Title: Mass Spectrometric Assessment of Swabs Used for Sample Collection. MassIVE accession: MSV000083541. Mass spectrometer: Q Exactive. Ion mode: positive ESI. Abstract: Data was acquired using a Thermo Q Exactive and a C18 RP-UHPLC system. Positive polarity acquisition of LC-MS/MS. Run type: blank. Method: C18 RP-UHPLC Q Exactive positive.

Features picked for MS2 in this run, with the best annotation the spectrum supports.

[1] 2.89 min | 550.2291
87.0443 100 C4H7O2+
89.0599 34 C4H9O2+
113.0598 19 C6H9O2+
133.0862 17 C6H13O3+
131.0706 12 C6H11O3+
124.0395 11 C6H6NO2+
268.0830 7 C12H14NO6+
95.0494 6 C6H7O+
157.0862 5 C8H13O3+
167.0709 4 C9H11O3+
73.0650 4 C4H9O+
117.0910 4 C6H13O2+
73.0288 4 C3H5O2+
69.0338 4
Annotation?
The ion is C27H36NO11+.

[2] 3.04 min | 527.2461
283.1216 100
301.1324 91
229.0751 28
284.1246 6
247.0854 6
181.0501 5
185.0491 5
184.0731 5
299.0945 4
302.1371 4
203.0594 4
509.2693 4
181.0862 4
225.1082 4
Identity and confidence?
No confident match or formula.

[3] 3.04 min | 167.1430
149.1327 100 C11H17+ loss of H2O
167.1432 94 C11H19O+ precursor
107.0856 93 C8H11+ loss of C3H8O
121.1013 75 C9H13+ loss of C2H6O
109.1013 57 C8H13+ loss of C3H6O
93.0700 54 C7H9+ loss of C4H10O
81.0701 38 C6H9+ loss of C5H10O
123.1169 36 C9H15+ loss of C2H4O
56.9653 31
109.0649 29 C7H9O+ loss of C4H10
95.0856 26 C7H11+ loss of C4H8O
149.0964 25
67.0546 23 C5H7+
159.0330 21
What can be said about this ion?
The ion is C11H19O+.

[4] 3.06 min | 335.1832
335.1845 100 C17H28NaO5+ precursor
277.1414 72 C14H22NaO4+ loss of C3H6O
317.0606 48
299.0934 27
181.0497 20 C9H9O4+
109.0650 18 C7H9O+
99.0443 14 C5H7O2+
299.0500 14
81.0702 13 C6H9+
123.0804 13 C8H11O+
109.1015 12 C8H13+
149.0964 12 C10H13O+
281.0838 11
207.0655 10
What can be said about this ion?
Likely formula C17H28O5 ([M+Na]+, ion C17H28NaO5+).

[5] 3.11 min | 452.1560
185.0812 100 C9H13O4+
153.0549 28 C8H9O3+
268.0821 20 C12H14NO6+
124.0395 11 C6H6NO2+
106.0290 5 C6H4NO+
154.0627 5
186.0848 5
125.0601 4 C7H9O2+
250.0723 2
Identity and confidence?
Likely formula C21H25NO10 ([M+H]+, ion C21H26NO10+).
Structure candidates for C21H25NO10 [M+H]+, most likely first: COc1cc(OC2OC(COC(=O)c3cccnc3)C(O)C(O)C2O)cc(OC)c1OC (in silico), p=22%; something else, p=78%

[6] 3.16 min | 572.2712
167.0705 100 C9H11O3+
193.0861 33 C11H13O3+
181.0499 33 C9H9O4+
163.0762 25 C10H11O2+
325.0380 11
95.0492 9 C6H7O+
387.1828 8
216.9808 8
81.0340 7 C5H5O+
137.0608 7 C8H9O2+
355.1556 7
149.0612 7
79.0546 7 C6H7+
531.5617 7
Annotation?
Likely formula C27H38O12 ([M+NH4]+, ion C27H42NO12+). Class: Lignan glycosides.
Structure candidates for C27H38O12 [M+NH4]+, most likely first: Ssioriside, COc1cc(CC(CO)C(COC2OCC(O)C(O)C2O)Cc2cc(OC)c(O)c(OC)c2)cc(OC)c1O, p=35%; something else, p=65%

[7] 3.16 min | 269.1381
125.0599 100 C7H9O2+
101.0599 29 C5H9O2+
125.0962 28 C8H13O+
209.1176 27 C12H17O3+ loss of C2H4O2
127.0755 25 C7H11O2+
251.1278 24 C14H19O4+ loss of H2O
269.1368 19 C14H21O5+ precursor
210.1210 19
111.0806 13 C7H11O+
139.0757 12 C8H11O2+
97.0649 10 C6H9O+
205.1225 9 C13H17O2+ loss of CH2O2 + H2O
129.0549 8 C6H9O3+
81.0701 8 C6H9+
Which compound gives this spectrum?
The ion is C14H21O5+.

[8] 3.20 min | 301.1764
155.1068 100 C9H15O2+
130.0500 64 C5H8NO3+
147.0765 43 C5H11N2O3+
95.0856 36 C7H11+
266.1388 26 C14H20NO4+ loss of H2O + NH3
137.0963 23 C9H13O+
109.1013 20 C8H13+
119.0856 20 C9H11+
163.1119 19 C11H15O+
238.1441 19 C13H20NO3+ loss of CH5NO2
121.1011 18 C9H13+
93.0699 15 C7H9+
84.0446 14 C4H6NO+
145.1013 13 C11H13+
Annotation?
Likely formula C14H24N2O5 ([M+H]+, ion C14H25N2O5+). Class: Carboxylic acids and derivatives.

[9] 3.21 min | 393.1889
393.1892 100 C21H29O7+ precursor
167.0704 9 C9H11O3+
89.0599 8 C4H9O2+
125.0963 8 C8H13O+
87.0443 7 C4H7O2+
375.1791 6 C21H27O6+ loss of H2O
99.0442 6 C5H7O2+
163.1121 5 C11H15O+
93.0701 5 C7H9+
109.0653 4 C7H9O+
139.0762 3 C8H11O2+
81.0700 3 C6H9+
127.1119 3 C8H15O+
95.0857 3 C7H11+
What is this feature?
The ion is C21H29O7+. Another ion of the same compound would help confirm this.

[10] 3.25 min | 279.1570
279.1574 100 C14H24NaO4+ precursor
135.0806 18 C9H11O+
125.0599 14 C7H9O2+
109.0650 13 C7H9O+
261.1476 12 C14H22NaO3+ loss of H2O
274.0502 11
111.0806 11 C7H11O+
107.0856 10 C8H11+
149.0966 9 C10H13O+
95.0855 9 C7H11+
219.1380 8 C14H19O2+ loss of H5NaO2
175.1115 7 C12H15O+
93.0699 7 C7H9+
109.1012 7 C8H13+
What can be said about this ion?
The ion is C14H24NaO4+. Another ion of the same compound would help confirm this.

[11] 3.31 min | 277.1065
277.1060 100 C15H17O5+ precursor
231.1024 12 C14H15O3+ loss of CH2O2
170.0725 8 C12H10O+•
107.0856 7 C8H11+
135.0804 7 C9H11O+
149.0963 7 C10H13O+
201.1274 7
95.0858 6 C7H11+
123.0808 6 C8H11O+
259.1683 6
109.0649 6 C7H9O+
125.0961 6 C8H13O+
159.1174 5 C12H15+
191.1064 5 C12H15O2+ loss of C3H2O3
Annotation?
Best formula C15H16O5 as [M+H]+; not identified further.

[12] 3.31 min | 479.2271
107.0492 100 C7H7O+
87.0443 24 C4H7O2+
89.0599 19 C4H9O2+
187.1119 18 C13H15O+
133.0650 17 C9H9O+
95.0495 15 C6H7O+
161.0972 8 C11H13O+
181.0501 8 C9H9O4+
109.0649 7 C7H9O+
125.0960 7 C8H13O+
133.0857 7 C6H13O3+
131.0495 6 C9H7O+
471.2455 6
93.0701 6 C7H9+
Best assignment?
Likely formula C25H34O9 ([M+H]+, ion C25H35O9+).
